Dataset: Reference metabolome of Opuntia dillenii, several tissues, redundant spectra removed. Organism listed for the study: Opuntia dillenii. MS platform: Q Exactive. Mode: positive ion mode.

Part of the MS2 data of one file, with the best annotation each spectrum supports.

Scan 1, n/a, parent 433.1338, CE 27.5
mz[85.0290] = 6 (C4H5O2+);
mz[97.0288] = 4;
mz[99.0445] = 4 (C5H7O2+);
mz[103.0393] = 5 (C4H7O3+);
mz[127.0390] = 100 (C6H7O3+);
mz[145.0495] = 4
Call: Likely formula C18H24O12 ([M+H]+, ion C18H25O12+). Confidence 0.97.
Possible structures for C18H24O12 [M+H]+ (probability): Licoagroside B, Cc1occc(=O)c1OC1OC(COC(=O)CC(C)(O)CC(=O)O)C(O)C(O)C1O, p=0.30; something else, p=0.70

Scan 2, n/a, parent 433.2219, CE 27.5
mz[55.0551] = 37 (C4H7+);
mz[67.0551] = 53 (C5H7+);
mz[69.0706] = 30 (C5H9+);
mz[79.0548] = 49 (C6H7+);
mz[81.0705] = 92 (C6H9+);
mz[91.0548] = 72 (C7H7+);
mz[93.0704] = 35 (C7H9+);
mz[95.0859] = 43 (C7H11+);
mz[105.0702] = 62 (C8H9+);
mz[117.0700] = 40 (C9H9+);
mz[119.0860] = 28 (C9H11+);
mz[129.0700] = 46 (C10H9+);
mz[131.0853] = 34 (C10H11+);
mz[143.0853] = 34 (C11H11+);
mz[145.0645] = 30 (C10H9O+);
mz[355.1905] = 31 (C22H27O4+ (loss of C2H6O3));
mz[363.1439] = 29 (C19H23O7+ (loss of C5H10));
mz[367.1902] = 30 (C23H27O4+ (loss of CH6O3));
mz[397.1998] = 52;
mz[403.1024] = 36;
mz[415.2106] = 76;
mz[433.2214] = 100 (C24H33O7+ precursor)
Call: Composition C24H33O7+; not identified further. Confidence 1.00.

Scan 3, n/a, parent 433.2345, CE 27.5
mz[55.0550] = 15 (C4H7+);
mz[67.0550] = 63 (C5H7+);
mz[69.0707] = 13 (C5H9+);
mz[79.0549] = 36 (C6H7+);
mz[81.0705] = 67 (C6H9+);
mz[91.0546] = 18 (C7H7+);
mz[93.0703] = 49 (C7H9+);
mz[95.0860] = 55 (C7H11+);
mz[98.9845] = 89 (H4O4P+);
mz[105.0702] = 12 (C8H9+);
mz[107.0858] = 31 (C8H11+);
mz[109.1015] = 26 (C8H13+);
mz[119.0855] = 14 (C9H11+);
mz[121.1013] = 24 (C9H13+);
mz[131.0855] = 14 (C10H11+);
mz[135.1169] = 16 (C10H15+);
mz[149.1321] = 13 (C11H17+);
mz[173.0208] = 18 (C3H10O6P+);
mz[173.1327] = 11 (C13H17+);
mz[243.2111] = 18 (C18H27+);
mz[261.2211] = 50 (C18H29O+);
mz[335.2578] = 100 (C21H35O3+ (loss of H3PO4))
Call: Likely formula C21H37O7P ([M+H]+, ion C21H38O7P+). Likely class: Glycerophospholipids. Confidence 0.92.

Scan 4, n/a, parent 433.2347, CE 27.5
mz[55.0551] = 13 (C4H7+);
mz[57.0344] = 13 (C3H5O+);
mz[67.0550] = 58 (C5H7+);
mz[69.0706] = 14 (C5H9+);
mz[79.0549] = 31 (C6H7+);
mz[81.0705] = 65 (C6H9+);
mz[91.0548] = 19 (C7H7+);
mz[93.0704] = 45 (C7H9+);
mz[95.0860] = 50 (C7H11+);
mz[98.9846] = 86 (H4O4P+);
mz[105.0700] = 13 (C8H9+);
mz[107.0859] = 31 (C8H11+);
mz[109.1016] = 25 (C8H13+);
mz[119.0857] = 14 (C9H11+);
mz[121.1014] = 20 (C9H13+);
mz[133.1012] = 14 (C10H13+);
mz[135.1169] = 17 (C10H15+);
mz[149.1327] = 14 (C11H17+);
mz[173.0208] = 16 (C3H10O6P+);
mz[243.2103] = 15 (C18H27+);
mz[261.2211] = 49 (C18H29O+);
mz[335.2577] = 100 (C21H35O3+ (loss of H3PO4))
Call: Likely formula C21H37O7P ([M+H]+, ion C21H38O7P+). Confidence 0.92.

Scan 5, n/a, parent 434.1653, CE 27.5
mz[55.0186] = 11 (C3H3O+);
mz[69.0342] = 33 (C4H5O+);
mz[73.0291] = 10 (C3H5O2+);
mz[81.0341] = 28 (C5H5O+);
mz[85.0290] = 100 (C4H5O2+);
mz[87.0082] = 34 (C3H3O3+);
mz[91.0547] = 18 (C7H7+);
mz[97.0288] = 38 (C5H5O2+);
mz[99.0445] = 13 (C5H7O2+);
mz[105.0186] = 39 (C3H5O4+);
mz[109.0287] = 28 (C6H5O2+);
mz[127.0390] = 59 (C6H7O3+);
mz[145.0494] = 26 (C6H9O4+);
mz[151.0753] = 50 (C9H11O2+);
mz[159.0289] = 18 (C6H7O5+);
mz[165.0908] = 16 (C10H13O2+);
mz[193.0859] = 25 (C11H13O3+);
mz[231.0499] = 13 (C9H11O7+);
mz[235.0964] = 15 (C13H15O4+);
mz[253.0973] = 15;
mz[259.0967] = 14 (C15H15O4+);
mz[277.1071] = 23 (C15H17O5+)
Call: Composition C18H28NO11+; not identified further. Confidence 1.00.

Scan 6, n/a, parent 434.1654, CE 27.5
mz[57.0342] = 4;
mz[61.0293] = 7 (C2H5O2+);
mz[69.0342] = 12 (C4H5O+);
mz[81.0341] = 5 (C5H5O+);
mz[85.0290] = 47 (C4H5O2+);
mz[92.0499] = 4 (C6H6N+);
mz[97.0289] = 16 (C5H5O2+);
mz[106.0654] = 4 (C7H8N+);
mz[109.0285] = 4 (C6H5O2+);
mz[110.0603] = 100 (C6H8NO+);
mz[122.0601] = 5 (C7H8NO+);
mz[127.0390] = 13 (C6H7O3+);
mz[134.0601] = 13 (C8H8NO+);
mz[145.0494] = 14 (C6H9O4+);
mz[152.0706] = 8 (C8H10NO2+);
mz[176.0704] = 5 (C10H10NO2+);
mz[177.0542] = 4 (C10H9O3+);
mz[236.0915] = 5 (C12H14NO4+);
mz[254.1017] = 8 (C12H16NO5+);
mz[272.1126] = 14 (C12H18NO6+)
Call: Composition C18H28NO11+; not identified further. Confidence 1.00.

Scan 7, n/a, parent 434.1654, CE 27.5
mz[53.0394] = 6 (C4H5+);
mz[55.0187] = 6 (C3H3O+);
mz[69.0342] = 19 (C4H5O+);
mz[73.0290] = 7 (C3H5O2+);
mz[81.0341] = 19 (C5H5O+);
mz[85.0290] = 62 (C4H5O2+);
mz[87.0081] = 23 (C3H3O3+);
mz[97.0288] = 20 (C5H5O2+);
mz[99.0445] = 11 (C5H7O2+);
mz[105.0185] = 26 (C3H5O4+);
mz[109.0286] = 22 (C6H5O2+);
mz[127.0390] = 100 (C6H7O3+);
mz[128.0423] = 28;
mz[145.0494] = 22 (C6H9O4+);
mz[151.0753] = 23 (C9H11O2+);
mz[159.0288] = 10 (C6H7O5+);
mz[165.0909] = 8;
mz[193.0858] = 20 (C11H13O3+);
mz[231.0498] = 11 (C9H11O7+);
mz[235.0964] = 7;
mz[259.0962] = 11;
mz[277.1068] = 17
Call: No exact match. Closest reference: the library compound, Cc1cc(OC2OC(COC(=O)CC(=O)O)C(O)C(O)C2O)c(C(C)C)cc1O ([M+NH4]+ 432.1864), shifted by +1.9793 (+O -CH2). Likely C18H24O11, observed as [M+NH4]+. The formula is firmer than the structure.

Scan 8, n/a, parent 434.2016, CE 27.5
mz[53.0393] = 15 (C4H5+);
mz[55.0186] = 8 (C3H3O+);
mz[61.0292] = 9 (C2H5O2+);
mz[69.0343] = 37 (C4H5O+);
mz[69.0706] = 64 (C5H9+);
mz[71.0497] = 11 (C4H7O+);
mz[73.0290] = 9 (C3H5O2+);
mz[81.0343] = 46 (C5H5O+);
mz[81.0703] = 15 (C6H9+);
mz[85.0290] = 100 (C4H5O2+);
mz[87.0082] = 54 (C3H3O3+);
mz[97.0288] = 69 (C5H5O2+);
mz[99.0443] = 16 (C5H7O2+);
mz[105.0185] = 59 (C3H5O4+);
mz[109.0285] = 49 (C6H5O2+);
mz[123.1169] = 34 (C9H15+);
mz[127.0390] = 98 (C6H7O3+);
mz[145.0494] = 50 (C6H9O4+);
mz[151.1115] = 65 (C10H15O+);
mz[159.0276] = 26;
mz[231.0498] = 18 (C9H11O7+);
mz[399.1646] = 29 (C19H27O9+ (loss of H2O + NH3))
Call: Likely formula C19H28O10 ([M+NH4]+, ion C19H32NO10+). Confidence 0.99.

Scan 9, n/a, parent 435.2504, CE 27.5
mz[55.0550] = 22 (C4H7+);
mz[57.0342] = 11 (C3H5O+);
mz[57.0706] = 9 (C4H9+);
mz[67.0550] = 43 (C5H7+);
mz[69.0706] = 22 (C5H9+);
mz[79.0548] = 15 (C6H7+);
mz[81.0704] = 47 (C6H9+);
mz[83.0861] = 13 (C6H11+);
mz[91.0546] = 9 (C7H7+);
mz[93.0703] = 15 (C7H9+);
mz[95.0860] = 40 (C7H11+);
mz[98.9846] = 73 (H4O4P+);
mz[105.0704] = 9 (C8H9+);
mz[107.0861] = 9 (C8H11+);
mz[109.0650] = 9 (C7H9O+);
mz[109.1014] = 17 (C8H13+);
mz[121.1013] = 10 (C9H13+);
mz[155.0106] = 12 (C3H8O5P+);
mz[173.0215] = 12 (C3H10O6P+);
mz[245.2272] = 11 (C18H29+);
mz[263.2368] = 12 (C18H31O+);
mz[337.2734] = 100 (C21H37O3+ (loss of H3PO4))
Call: Likely formula C21H39O7P ([M+H]+, ion C21H40O7P+). Likely class: Glycerophospholipids. Confidence 0.93.

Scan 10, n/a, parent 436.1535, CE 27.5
mz[70.0658] = 7 (C4H8N+);
mz[91.0547] = 11 (C7H7+);
mz[199.0863] = 14 (C12H11N2O+);
mz[212.0942] = 21 (C13H12N2O+•);
mz[213.1022] = 26 (C13H13N2O+);
mz[214.1097] = 11 (C13H14N2O+•);
mz[225.1021] = 6 (C14H13N2O+);
mz[226.1100] = 7;
mz[227.1177] = 71 (C14H15N2O+);
mz[228.1254] = 19 (C14H16N2O+•);
mz[241.0640] = 16 (C10H13N2O3S+);
mz[241.1330] = 16 (C15H17N2O+);
mz[253.0976] = 9 (C15H13N2O2+);
mz[254.1049] = 17 (C15H14N2O2+•);
mz[255.1125] = 17 (C15H15N2O2+);
mz[268.1200] = 8;
mz[269.1282] = 31 (C16H17N2O2+);
mz[271.1077] = 11 (C15H15N2O3+);
mz[272.1152] = 49 (C15H16N2O3+•);
mz[286.1309] = 13 (C16H18N2O3+•);
mz[287.1387] = 95 (C16H19N2O3+);
mz[315.1336] = 100 (C17H19N2O4+)
Call: Formula C20H25N3O6S ([M+H]+), rings plus double bonds: 10. No structure assigned.

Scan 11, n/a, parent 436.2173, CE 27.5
mz[53.0394] = 9 (C4H5+);
mz[69.0342] = 20 (C4H5O+);
mz[79.0549] = 12 (C6H7+);
mz[81.0341] = 23 (C5H5O+);
mz[81.0705] = 10 (C6H9+);
mz[85.0290] = 65 (C4H5O2+);
mz[87.0082] = 22;
mz[91.0547] = 19 (C7H7+);
mz[93.0704] = 90 (C7H9+);
mz[95.0860] = 10 (C7H11+);
mz[97.0288] = 25 (C5H5O2+);
mz[97.0651] = 9 (C6H9O+);
mz[99.0446] = 12;
mz[105.0186] = 29;
mz[107.0858] = 100 (C8H11+);
mz[109.0287] = 25 (C6H5O2+);
mz[109.1012] = 7 (C8H13+);
mz[127.0391] = 52 (C6H7O3+);
mz[135.1168] = 67 (C10H15+);
mz[145.0494] = 28 (C6H9O4+);
mz[159.0286] = 18 (C6H7O5+);
mz[231.0501] = 9 (C9H11O7+)
Call: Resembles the [M+NH4]+ spectrum of 2-[(2E)-4-hydroxy-3,7-dimethylocta-2,6-dienoxy]-6-(hydroxymethyl)oxane-3,4,5-triol (CC(C)=CCC(O)C(C)=CCOC1OC(CO)C(O)C(O)C1O, m/z 350.2173); the precursor differs by +C3H2O3. Likely C19H30O10, observed as [M+NH4]+. The link is tentative.

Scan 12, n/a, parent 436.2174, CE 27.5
mz[67.0551] = 9 (C5H7+);
mz[69.0342] = 17 (C4H5O+);
mz[69.0707] = 22 (C5H9+);
mz[79.0548] = 8 (C6H7+);
mz[81.0341] = 11 (C5H5O+);
mz[81.0705] = 12 (C6H9+);
mz[85.0290] = 39 (C4H5O2+);
mz[87.0081] = 15 (C3H3O3+);
mz[93.0704] = 17 (C7H9+);
mz[95.0860] = 22 (C7H11+);
mz[97.0289] = 14 (C5H5O2+);
mz[97.0652] = 100 (C6H9O+);
mz[105.0186] = 26 (C3H5O4+);
mz[107.0859] = 22 (C8H11+);
mz[109.0288] = 12 (C6H5O2+);
mz[109.1016] = 16 (C8H13+);
mz[123.1169] = 7 (C9H15+);
mz[127.0392] = 30 (C6H7O3+);
mz[135.1169] = 35 (C10H15+);
mz[145.0496] = 14 (C6H9O4+);
mz[153.1274] = 75 (C10H17O+);
mz[231.0501] = 11 (C9H11O7+)
Call: Likely formula C19H30O10 ([M+NH4]+, ion C19H34NO10+). Confidence 0.98.
Possible structures for C19H30O10 [M+NH4]+ (probability): CC(C)C1=C(OC2OC(COC(=O)CC(=O)O)C(O)C(O)C2O)CC(C)(O)CC1, p=0.08; CC(C)C1=CC(OC2OC(COC(=O)CC(=O)O)C(O)C(O)C2O)C(C)(O)CC1, p=0.07; something else, p=0.85

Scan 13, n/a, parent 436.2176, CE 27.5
mz[69.0342] = 31 (C4H5O+);
mz[69.0706] = 36 (C5H9+);
mz[69.9752] = 42;
mz[70.0659] = 39;
mz[81.0342] = 37 (C5H5O+);
mz[81.0704] = 20 (C6H9+);
mz[85.0290] = 100 (C4H5O2+);
mz[86.0970] = 23;
mz[87.0084] = 46 (C3H3O3+);
mz[91.0548] = 21 (C7H7+);
mz[93.0705] = 39 (C7H9+);
mz[95.0861] = 30 (C7H11+);
mz[97.0288] = 54 (C5H5O2+);
mz[105.0186] = 91 (C3H5O4+);
mz[107.0861] = 40 (C8H11+);
mz[109.0289] = 25 (C6H5O2+);
mz[120.0811] = 20;
mz[127.0390] = 75 (C6H7O3+);
mz[135.1164] = 47 (C10H15+);
mz[145.0497] = 44 (C6H9O4+);
mz[153.1272] = 39 (C10H17O+);
mz[231.0494] = 24 (C9H11O7+)
Call: Composition C19H34NO10+; not identified further. Confidence 1.00.

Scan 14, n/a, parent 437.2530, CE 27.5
mz[67.0550] = 17 (C5H7+);
mz[69.0706] = 12 (C5H9+);
mz[79.0549] = 14 (C6H7+);
mz[81.0341] = 11 (C5H5O+);
mz[81.0705] = 19 (C6H9+);
mz[85.0290] = 26 (C4H5O2+);
mz[91.0547] = 15 (C7H7+);
mz[93.0703] = 21 (C7H9+);
mz[95.0861] = 14 (C7H11+);
mz[105.0702] = 19 (C8H9+);
mz[107.0858] = 12 (C8H11+);
mz[109.0652] = 9 (C7H9O+);
mz[119.0857] = 13 (C9H11+);
mz[127.0389] = 20 (C6H7O3+);
mz[131.0855] = 14 (C10H11+);
mz[133.1012] = 14 (C10H13+);
mz[145.1011] = 10 (C11H13+);
mz[147.1167] = 9 (C11H15+);
mz[257.1892] = 13;
mz[275.2005] = 100 (C18H27O2+);
mz[293.2108] = 12 (C18H29O3+);
mz[437.2516] = 10 (C24H37O7+ precursor)
Call: Composition C24H37O7+; not identified further. Confidence 0.93.

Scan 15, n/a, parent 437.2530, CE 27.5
mz[55.0550] = 18 (C4H7+);
mz[67.0550] = 40 (C5H7+);
mz[69.0343] = 19 (C4H5O+);
mz[69.0705] = 25 (C5H9+);
mz[79.0549] = 46 (C6H7+);
mz[81.0341] = 33 (C5H5O+);
mz[81.0704] = 100 (C6H9+);
mz[91.0547] = 38 (C7H7+);
mz[93.0704] = 32 (C7H9+);
mz[95.0860] = 30 (C7H11+);
mz[105.0702] = 31 (C8H9+);
mz[107.0859] = 20 (C8H11+);
mz[109.0284] = 16 (C6H5O2+);
mz[109.0650] = 40 (C7H9O+);
mz[119.0857] = 23 (C9H11+);
mz[127.0390] = 23 (C6H7O3+);
mz[131.0854] = 18 (C10H11+);
mz[133.1009] = 22 (C10H13+);
mz[145.1010] = 15 (C11H13+);
mz[147.1171] = 18 (C11H15+);
mz[275.2002] = 79 (C18H27O2+);
mz[437.2531] = 19 (C24H37O7+ precursor)
Call: Composition C24H37O7+; not identified further. Confidence 0.93.

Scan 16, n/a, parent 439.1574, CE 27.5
mz[55.0550] = 3 (C4H7+);
mz[69.0706] = 4 (C5H9+);
mz[70.0658] = 3;
mz[79.9876] = 2;
mz[93.0705] = 2;
mz[95.0856] = 2;
mz[109.1013] = 3 (C8H13+);
mz[119.0192] = 3;
mz[119.0858] = 3;
mz[132.0784] = 2;
mz[167.0310] = 3 (C6H8NaO4+);
mz[185.0424] = 4 (C6H10NaO5+);
mz[191.1044] = 11 (C10H16NaO2+);
mz[203.0410] = 2;
mz[221.0510] = 3;
mz[227.0526] = 18 (C8H12NaO6+);
mz[255.0317] = 2;
mz[271.0424] = 69 (C9H12NaO8+);
mz[289.0526] = 6 (C9H14NaO9+);
mz[353.1508] = 3;
mz[395.1679] = 24 (C18H28NaO8+ (loss of CO2));
mz[439.1571] = 100 (C19H28NaO10+ precursor)
Call: Likely formula C19H28O10 ([M+Na]+, ion C19H28NaO10+). Confidence 0.97.
Possible structures for C19H28O10 [M+Na]+ (probability): CC(C)=CCCC(C)=CC(=O)OC1OC(COC(=O)CC(=O)O)C(O)C(O)C1O (in silico), p=0.10; something else, p=0.90

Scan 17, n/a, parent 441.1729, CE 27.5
mz[67.0549] = 3 (C5H7+);
mz[70.0658] = 2;
mz[79.0547] = 2 (C6H7+);
mz[81.0705] = 4 (C6H9+);
mz[93.0702] = 4 (C7H9+);
mz[105.0702] = 2 (C8H9+);
mz[107.0858] = 3 (C8H11+);
mz[109.1016] = 3 (C8H13+);
mz[119.0191] = 2;
mz[119.0857] = 2 (C9H11+);
mz[120.0809] = 2;
mz[161.0294] = 4;
mz[165.0911] = 14 (C10H13O2+);
mz[175.0453] = 2;
mz[193.1209] = 2 (C10H18NaO2+);
mz[245.0632] = 3 (C8H14NaO7+);
mz[287.0370] = 5 (C9H12NaO9+);
mz[289.0525] = 7 (C9H14NaO9+);
mz[295.1395] = 2 (C12H23O8+);
mz[355.1718] = 7;
mz[397.1829] = 26 (C18H30NaO8+ (loss of CO2));
mz[441.1726] = 100 (C19H30NaO10+ precursor)
Call: Likely formula C19H30O10 ([M+Na]+, ion C19H30NaO10+). Confidence 0.98.
Possible structures for C19H30O10 [M+Na]+ (probability): CC(C)C1=CC(OC2OC(COC(=O)CC(=O)O)C(O)C(O)C2O)C(C)(O)CC1, p=0.07; C=CC(C)(O)CCC=C(C)COC1OC(COC(=O)CC(=O)O)C(O)C(O)C1O (in silico), p=0.03; something else, p=0.90

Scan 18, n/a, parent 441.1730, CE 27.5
mz[70.0657] = 1;
mz[81.0705] = 1;
mz[93.0702] = 2 (C7H9+);
mz[107.0860] = 1;
mz[165.0912] = 2 (C10H13O2+);
mz[193.1200] = 3 (C10H18NaO2+);
mz[245.0631] = 3 (C8H14NaO7+);
mz[289.0524] = 4 (C9H14NaO9+);
mz[355.1723] = 10 (C16H28NaO7+ (loss of C3H2O3));
mz[397.1829] = 35 (C18H30NaO8+ (loss of CO2));
mz[398.1860] = 1;
mz[441.1728] = 100 (C19H30NaO10+ precursor)
Call: Likely formula C19H30O10 ([M+Na]+, ion C19H30NaO10+). Confidence 0.95.

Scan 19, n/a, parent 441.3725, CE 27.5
mz[55.0549] = 3 (C4H7+);
mz[67.0550] = 5 (C5H7+);
mz[69.0706] = 6 (C5H9+);
mz[81.0705] = 9 (C6H9+);
mz[93.0704] = 4 (C7H9+);
mz[95.0862] = 14 (C7H11+);
mz[105.0702] = 3 (C8H9+);
mz[107.0857] = 10 (C8H11+);
mz[109.1013] = 9 (C8H13+);
mz[119.0858] = 8 (C9H11+);
mz[121.1013] = 10 (C9H13+);
mz[123.1167] = 6 (C9H15+);
mz[133.1013] = 5 (C10H13+);
mz[135.0803] = 4 (C9H11O+);
mz[135.1168] = 7 (C10H15+);
mz[145.1012] = 3 (C11H13+);
mz[147.1167] = 5 (C11H15+);
mz[149.0968] = 8 (C10H13O+);
mz[149.1323] = 3 (C11H17+);
mz[189.1640] = 3 (C14H21+);
mz[235.1693] = 3 (C15H23O2+);
mz[441.3727] = 100 (C30H49O2+ precursor)
Call: Likely formula C30H48O2 ([M+H]+, ion C30H49O2+). Confidence 0.81.
Possible structures for C30H48O2 [M+H]+ (probability): allobetulone, CC1(C)CCC23CCC4(C)C(CCC5C6(C)CCC(=O)C(C)(C)C6CCC54C)C2C1OC3, p=0.08; Canophyllal, CC1C(=O)CCC2C1(C)CCC1C2(C)CCC2(C)C3CC(C)(C)CCC3(C=O)CCC12C, p=0.06; something else, p=0.86

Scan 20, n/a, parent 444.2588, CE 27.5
mz[55.0551] = 21 (C4H7+);
mz[67.0549] = 21 (C5H7+);
mz[69.0706] = 11 (C5H9+);
mz[79.0548] = 20 (C6H7+);
mz[81.0705] = 23 (C6H9+);
mz[83.0861] = 16 (C6H11+);
mz[91.0544] = 22 (C7H7+);
mz[93.0703] = 21 (C7H9+);
mz[95.0496] = 27 (C6H7O+);
mz[95.0859] = 17 (C7H11+);
mz[105.0702] = 27 (C8H9+);
mz[107.0859] = 17 (C8H11+);
mz[119.0857] = 25 (C9H11+);
mz[121.1013] = 15 (C9H13+);
mz[133.1010] = 18 (C10H13+);
mz[145.1009] = 20 (C11H13+);
mz[149.0959] = 20 (C10H13O+);
mz[163.1116] = 22 (C11H15O+);
mz[223.1328] = 29 (C13H19O3+);
mz[257.1892] = 13;
mz[275.2004] = 100 (C18H27O2+);
mz[293.2109] = 37 (C18H29O3+)
Call: Likely formula C22H34O8 ([M+NH4]+, ion C22H38NO8+). Confidence 0.93.

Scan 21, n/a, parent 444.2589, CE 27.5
mz[55.0550] = 12 (C4H7+);
mz[67.0550] = 22 (C5H7+);
mz[69.0706] = 8 (C5H9+);
mz[79.0549] = 22 (C6H7+);
mz[81.0704] = 55 (C6H9+);
mz[91.0546] = 15 (C7H7+);
mz[93.0705] = 15 (C7H9+);
mz[95.0860] = 16 (C7H11+);
mz[105.0701] = 21 (C8H9+);
mz[107.0494] = 10 (C7H7O+);
mz[107.0860] = 11 (C8H11+);
mz[109.0652] = 20 (C7H9O+);
mz[109.1015] = 9 (C8H13+);
mz[119.0856] = 15 (C9H11+);
mz[121.1010] = 8 (C9H13+);
mz[133.1010] = 11 (C10H13+);
mz[147.1171] = 17 (C11H15+);
mz[149.0960] = 10 (C10H13O+);
mz[257.1896] = 10;
mz[275.2003] = 100 (C18H27O2+);
mz[293.2101] = 34;
mz[409.2220] = 9 (C22H33O7+ (loss of H2O + NH3))
Call: Likely formula C22H34O8 ([M+NH4]+, ion C22H38NO8+). Confidence 0.93.

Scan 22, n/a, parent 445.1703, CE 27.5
mz[69.0342] = 6 (C4H5O+);
mz[70.0659] = 7;
mz[72.0815] = 5;
mz[81.0340] = 5 (C5H5O+);
mz[85.0290] = 14 (C4H5O2+);
mz[86.0970] = 22;
mz[87.0082] = 5 (C3H3O3+);
mz[93.0701] = 6 (C7H9+);
mz[97.0289] = 3;
mz[105.0187] = 3;
mz[105.0703] = 7 (C8H9+);
mz[107.0858] = 17 (C8H11+);
mz[109.0288] = 5 (C6H5O2+);
mz[127.0390] = 9 (C6H7O3+);
mz[133.1012] = 17 (C10H13+);
mz[135.1168] = 16 (C10H15+);
mz[161.0959] = 10 (C11H13O+);
mz[179.1065] = 30 (C11H15O2+);
mz[197.1171] = 100 (C11H17O3+);
mz[198.1208] = 3;
mz[359.0273] = 4
Call: C20H29O11+ fits the precursor and fragments; [M+H]+ of C20H28O11. Structure not assigned.

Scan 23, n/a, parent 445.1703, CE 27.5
mz[69.0342] = 4 (C4H5O+);
mz[81.0341] = 4;
mz[85.0290] = 9 (C4H5O2+);
mz[86.0969] = 5;
mz[87.0082] = 4 (C3H3O3+);
mz[91.0539] = 4;
mz[93.0703] = 6 (C7H9+);
mz[97.0288] = 4;
mz[105.0188] = 4;
mz[105.0701] = 6 (C8H9+);
mz[107.0858] = 19 (C8H11+);
mz[109.0286] = 6 (C6H5O2+);
mz[127.0391] = 8 (C6H7O3+);
mz[133.1012] = 17 (C10H13+);
mz[135.1168] = 17 (C10H15+);
mz[161.0960] = 10 (C11H13O+);
mz[179.1065] = 32 (C11H15O2+);
mz[197.1171] = 100 (C11H17O3+)
Call: Likely formula C20H28O11 ([M+H]+, ion C20H29O11+). Confidence 0.99.
Possible structures for C20H28O11 [M+H]+ (probability): CC1(C)CC(OC2OC(COC(=O)CC(=O)O)C(O)C(O)C2O)CC2(C)OC(=O)C=C12 (in silico), p=0.11; something else, p=0.89

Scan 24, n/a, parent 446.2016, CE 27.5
mz[91.0539] = 5 (C7H7+);
mz[105.0702] = 21 (C8H9+);
mz[121.0649] = 8 (C8H9O+);
mz[133.1013] = 13 (C10H13+);
mz[151.1118] = 10 (C10H15O+);
mz[161.1073] = 5;
mz[163.1116] = 100 (C11H15O+)
Call: Best formula C20H28O10 as [M+NH4]+; not identified further.

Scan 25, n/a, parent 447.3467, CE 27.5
mz[55.0550] = 15 (C4H7+);
mz[57.0707] = 9 (C4H9+);
mz[67.0550] = 6 (C5H7+);
mz[69.0706] = 27 (C5H9+);
mz[81.0705] = 11 (C6H9+);
mz[83.0861] = 16 (C6H11+);
mz[93.0703] = 7 (C7H9+);
mz[95.0860] = 12 (C7H11+);
mz[97.1016] = 10 (C7H13+);
mz[109.1014] = 6 (C8H13+);
mz[137.0596] = 11 (C8H9O2+);
mz[151.0753] = 26 (C9H11O2+);
mz[165.0546] = 9 (C9H9O3+);
mz[165.0911] = 8 (C10H13O2+);
mz[167.0702] = 100 (C9H11O3+);
mz[189.0910] = 5 (C12H13O2+);
mz[193.0858] = 7 (C11H13O3+);
mz[205.0859] = 12 (C12H13O3+);
mz[207.1013] = 10 (C12H15O3+);
mz[219.1015] = 6 (C13H15O3+);
mz[429.3361] = 14 (C28H45O3+ (loss of H2O));
mz[447.3469] = 16 (C28H47O4+ precursor)
Call: Composition C28H47O4+; not identified further. Confidence 0.91.
